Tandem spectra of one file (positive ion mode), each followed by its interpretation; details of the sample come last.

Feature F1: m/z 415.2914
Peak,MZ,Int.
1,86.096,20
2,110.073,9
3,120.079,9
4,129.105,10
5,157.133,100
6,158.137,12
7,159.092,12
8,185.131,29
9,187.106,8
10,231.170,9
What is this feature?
Likely formula C20H38N4O5 ([M+H]+, ion C20H39N4O5+). Likely class: Polypeptides. Confidence 0.92. RT = 3.8 min.
Peaks: 86.096 C5H12N+; 157.133 C8H17N2O+; 159.092 C10H11N2+; 185.131 C14H17+; 187.106 C8H15N2O3+; 231.170 C11H23N2O3+ loss of C9H16N2O2

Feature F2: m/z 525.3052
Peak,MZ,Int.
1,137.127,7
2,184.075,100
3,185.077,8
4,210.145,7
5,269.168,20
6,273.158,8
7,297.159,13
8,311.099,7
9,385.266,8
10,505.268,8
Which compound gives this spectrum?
Not annotated. RT = 6.1 min

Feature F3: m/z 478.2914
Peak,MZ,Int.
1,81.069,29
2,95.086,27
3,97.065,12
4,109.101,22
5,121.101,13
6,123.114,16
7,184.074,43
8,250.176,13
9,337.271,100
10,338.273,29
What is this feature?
Composition C23H45NO7P+; not identified further. Likely class: Glycerophospholipids. Confidence 0.99. RT = 6.3 min.
Peaks: 81.069 C6H9+; 95.086 C7H11+; 97.065 C6H9O+; 109.101 C8H13+; 121.101 C9H13+; 337.271 C21H37O3+ loss of C2H8NO4P

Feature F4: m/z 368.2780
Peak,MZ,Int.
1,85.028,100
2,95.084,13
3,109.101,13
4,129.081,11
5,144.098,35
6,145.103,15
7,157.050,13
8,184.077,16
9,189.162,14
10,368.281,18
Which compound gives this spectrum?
Composition C21H38NO4+; not identified further. Likely class: Fatty Acyls. Confidence 0.96. RT = 6.3 min.
Peaks: 85.028 C4H5O2+; 95.084 C7H11+; 109.101 C8H13+; 157.050 C7H9O4+; 189.162 C14H21+ loss of C7H17NO4; 368.281 C21H38NO4+ (precursor)

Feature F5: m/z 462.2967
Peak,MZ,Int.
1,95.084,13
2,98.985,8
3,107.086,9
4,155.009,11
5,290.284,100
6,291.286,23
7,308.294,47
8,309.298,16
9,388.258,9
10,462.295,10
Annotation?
Composition C23H45NO6P+; not identified further. Likely class: Glycerophospholipids. Confidence 0.94. RT = 6.5 min.
Peaks: 95.084 C7H11+; 98.985 H4O4P+; 107.086 C8H11+; 155.009 C3H8O5P+; 290.284 C20H36N+ loss of C3H9O6P; 308.294 C20H38NO+ loss of C3H7O5P; 388.258 C20H39NO4P+ loss of C3H6O2; 462.295 C23H45NO6P+ (precursor)

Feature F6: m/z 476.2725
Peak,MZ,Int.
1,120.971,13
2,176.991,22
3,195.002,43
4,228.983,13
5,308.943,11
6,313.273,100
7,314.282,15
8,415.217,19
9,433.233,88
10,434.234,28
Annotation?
[M+Na]+ of C21H44NO7P. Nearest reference: LPE 16:0; the fit is partial. Belongs to lysophosphatidylethanolamine. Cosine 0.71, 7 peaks. RT = 6.6 min.
Peaks: 176.991 C3H7NaO5P+; 195.002 C3H9NaO6P+; 313.273 C19H37O3+ loss of C2H7NNaO4P; 433.233 C19H39NaO7P+ loss of C2H5N

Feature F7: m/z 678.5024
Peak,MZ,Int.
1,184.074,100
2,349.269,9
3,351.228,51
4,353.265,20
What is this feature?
Lipid: PC 28:0 (C36H72NO8P, [M+H]+). Sum composition; the individual chains are not resolved. RT = 8.1 min.
Peaks: 353.265 C21H37O4+

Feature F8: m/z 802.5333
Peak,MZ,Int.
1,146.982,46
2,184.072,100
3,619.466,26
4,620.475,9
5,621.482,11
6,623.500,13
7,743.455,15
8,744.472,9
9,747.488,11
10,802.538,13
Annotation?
Composition C44H78NNaO8P+; not identified further. Likely class: Glycerophospholipids. Confidence 0.94. RT = 8.7 min.
Peaks: 743.455 C41H69NaO8P+ loss of C3H9N; 802.538 C44H78NNaO8P+ (precursor)

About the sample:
Organism or sample type: Mus musculus
Mass spectrometer: maXis
This injection: treatment: gavage of Tyrosocholic acid; extract: methanol-water (7:3); material: colon; background: antibiotic treated (ampicillin, vancomycin, neomycin, metronidazole); method: C18 reverse phase, ESI positive, maXis Impact HD; health: healthy
Project: Antibiotic Mice All Tissue
